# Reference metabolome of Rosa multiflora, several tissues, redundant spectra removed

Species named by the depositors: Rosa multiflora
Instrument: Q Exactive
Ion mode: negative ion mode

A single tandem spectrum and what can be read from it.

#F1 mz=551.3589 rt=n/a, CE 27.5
+++ [30-100%]: 59.014 [C2H3O2-]
+ [0-10%]: 469.334	61.988
Assignment: Composition C31H51O8-; not identified further.
Structure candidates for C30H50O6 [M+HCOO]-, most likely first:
  Penicisteroid A, CC(=O)OC1CC2C3C(O)C(O)C4CC(O)CCC4(C)C3C(O)CC2(C)C1C(C)C=CC(C)C(C)C: 8%
  Penicisteroid G, CC(=O)OC1CC2C3C(O)C(O)C4(O)CC(O)CCC4(C)C3CCC2(C)C1C(C)C=CC(C)C(C)C: 6%
  not listed: 86%
